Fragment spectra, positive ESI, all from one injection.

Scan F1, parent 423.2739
(93.0698, 217)(C7H9+) (95.0854, 234)(C7H11+) (107.0854, 123)(C8H11+) (145.1012, 152)(C11H13+) (323.2361, 134)(C23H31O+ (loss of CH8O5)) (341.2472, 262)(C23H33O2+ (loss of CH6O4)) (351.2314, 174)(C24H31O2+ (loss of H8O4)) (389.2682, 135) (405.2633, 999)(C24H37O5+ (loss of H2O)) (406.2667, 321)
Best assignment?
C24H39O6+; most likely C24H38O6 as [M+H]+. No structure assigned. RT 258 s.

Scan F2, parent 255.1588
(57.0703, 85)(C4H9+ (loss of C10H14O4)) (95.0856, 51)(C7H11+ (loss of C7H12O4)) (109.1012, 157)(C8H13+ (loss of C6H10O4)) (139.0756, 108)(C8H11O2+ (loss of C6H12O2)) (149.1326, 101)(C11H17+ (loss of C3H6O4)) (151.1482, 99)(C11H19+ (loss of C3H4O4)) (167.1431, 66)(C11H19O+ (loss of C3H4O3)) (195.1383, 999)(C12H19O2+ (loss of C2H4O2)) (196.1416, 149) (255.1585, 100)(C14H23O4+ (precursor))
What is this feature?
C14H23O4+; most likely C14H22O4 as [M+H]+. No structure assigned. RT 254 s.

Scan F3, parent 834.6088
(147.1168, 45)(C11H15+) (159.1166, 48)(C12H15+) (247.1686, 62)(C16H23O2+) (337.2517, 46)(C24H33O+) (355.2628, 527)(C24H35O2+) (356.2661, 144) (373.2733, 999)(C24H37O3+) (374.2767, 279) (391.2836, 52)(C24H39O4+) (426.3212, 63)(C24H44NO5+)
What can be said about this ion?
Composition C48H84NO10+; not identified further. RT 260 s.

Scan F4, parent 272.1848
(109.1025, 70) (139.0756, 60)(C8H11O2+ (loss of C6H15NO2)) (149.1329, 54)(C11H17+ (loss of C3H9NO4)) (151.1482, 62)(C11H19+ (loss of C3H7NO4)) (195.1383, 999)(C12H19O2+ (loss of C2H7NO2)) (196.1417, 138) (255.1587, 522)(C14H23O4+ (loss of NH3)) (256.1620, 96)
Which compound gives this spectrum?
C14H26NO4+; most likely C14H22O4 as [M+NH4]+. No structure assigned. RT 255 s.
Possible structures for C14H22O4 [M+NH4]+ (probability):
- CCC1(C(C)C)OC(=O)C(=C(C)OC(C)=O)C1C (0.17)
- CC(C)(C)CC(C)(C)C1=CC(=O)OC1CC(=O)O (0.06)
- CCC1(CC)OC(=O)C(=C(C)OC(C)=O)C1(C)C (0.05)
- none of these (0.72)

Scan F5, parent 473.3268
(97.0648, 999)(C6H9O+) (119.0856, 392)(C9H11+) (121.1011, 342)(C9H13+) (133.1014, 376)(C10H13+) (159.1168, 719)(C12H15+) (161.1325, 606)(C12H17+) (173.1327, 496)(C13H17+) (199.1486, 336)(C15H19+) (397.2740, 526)(C26H37O3+ (loss of C3H8O2)) (455.3154, 586)(C29H43O4+ (loss of H2O))
Annotation?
Composition C29H45O5+; not identified further. RT 257 s.

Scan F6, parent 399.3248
(71.0857, 473)(C5H11+) (81.0700, 740)(C6H9+) (95.0865, 543)(C7H11+) (107.0856, 508)(C8H11+) (109.1013, 475)(C8H13+) (133.1017, 445)(C10H13+) (159.1168, 557)(C12H15+) (161.1325, 465)(C12H17+) (381.3150, 479)(C27H41O+ (loss of H2O)) (399.3263, 999)(C27H43O2+ (precursor))
Annotation?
Composition C27H43O2+; not identified further. RT 270 s.

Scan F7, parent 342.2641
(60.0812, 112)(C3H10N+) (81.0699, 47)(C6H9+) (85.0284, 999)(C4H5O2+) (86.0317, 44) (135.1168, 42)(C10H15+) (163.1481, 50)(C12H19+ (loss of C7H17NO4)) (283.1895, 65)(C16H27O4+ (loss of C3H9N)) (342.2637, 403)(C19H36NO4+ (precursor))
What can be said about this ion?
Fragments are those of a acylcarnitine. Mass fits CAR 12:1, C19H35NO4, as [M+H]+. RT 263 s.

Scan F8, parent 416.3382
(60.0812, 147)(C3H10N+) (81.0707, 76)(C6H9+) (85.0284, 999)(C4H5O2+) (95.0855, 111)(C7H11+) (109.1011, 109)(C8H13+) (135.1169, 88)(C10H15+) (159.1170, 87)(C12H15+) (381.3141, 85) (399.3268, 154) (416.3373, 566)(C23H46NO5+ (precursor))
Which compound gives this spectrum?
[M+H]+ of CAR 16:0;O, C23H45NO5 (rule-based lipid annotation). RT 267 s.

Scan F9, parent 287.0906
(119.0491, 46)(C8H7O+ (loss of C8H8O4)) (147.0441, 561)(C9H7O2+ (loss of C7H8O3)) (148.0474, 63) (167.0338, 755)(C8H7O4+ (loss of C8H8O)) (168.0372, 80) (185.0445, 48) (287.0905, 999)(C16H15O5+ (precursor))
Identity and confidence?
Sakuranetin, C16H14O5, [M+H]+, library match (level 2). SMILES COc1cc(O)c2c(c1)OC(c1ccc(O)cc1)CC2=O. Compound class: Flavonoids. RT 268 s.

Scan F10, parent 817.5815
(147.1169, 63)(C11H15+) (159.1167, 71)(C12H15+) (213.1639, 75)(C16H21+) (247.1687, 95)(C16H23O2+) (261.1841, 61)(C17H25O2+) (337.2520, 63)(C24H33O+) (355.2629, 782)(C24H35O2+) (356.2663, 218) (373.2735, 999)(C24H37O3+) (374.2769, 284)
Identity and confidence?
Composition C48H81O10+; not identified further. Class: Steroids and steroid derivatives. RT 263 s.
Possible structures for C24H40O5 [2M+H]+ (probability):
- cholic acid, CC(CCC(=O)O)C1CCC2C3C(O)CC4CC(O)CCC4(C)C3CC(O)C12C (0.30)
- none of these (0.70)

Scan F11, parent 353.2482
(81.0700, 197)(C6H9+) (107.0856, 158)(C8H11+) (145.1013, 171)(C11H13+) (147.1170, 130)(C11H15+) (157.1012, 231)(C12H13+ (loss of C12H20O2)) (159.1167, 312)(C12H15+ (loss of C12H18O2)) (211.1483, 210)(C16H19+ (loss of C8H14O2)) (335.2368, 542)(C24H31O+ (loss of H2O)) (336.2399, 174) (353.2489, 999)(C24H33O2+ (precursor))
Best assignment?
Composition C24H33O2+; not identified further. Class: Steroids and steroid derivatives. RT 257 s.

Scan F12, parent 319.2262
(109.1012, 384)(C8H13+) (123.1169, 331)(C9H15+ (loss of C11H16O3)) (147.1170, 257)(C11H15+ (loss of C9H16O3)) (151.1118, 245)(C10H15O+ (loss of C10H16O2)) (193.1226, 188)(C12H17O2+ (loss of C8H14O)) (199.1482, 186)(C15H19+ (loss of C5H12O3)) (255.2103, 686)(C19H27+ (loss of CH2O2 + H2O)) (273.2205, 999)(C19H29O+ (loss of CH2O2)) (274.2238, 257) (301.2151, 392)(C20H29O2+ (loss of H2O))
Annotation?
Composition C20H31O3+; not identified further. Class: Prenol lipids. RT 269 s.

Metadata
Species: Mus musculus
Acquired on: Q-Exactive
Preparation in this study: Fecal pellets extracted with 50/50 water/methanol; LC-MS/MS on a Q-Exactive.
Genotype: LDLR knockout
Dose: 8 weeks
Medium: high-fat diet
Latitude and longitude as deposited: 32.84 N, 117.26 W
Treatment: room air control
Cage: 3
Material: feces
Setting: On counter
Time: collection 15
Extract: 50/50 water/methanol
Dataset: Mouse Fecal Metabolites
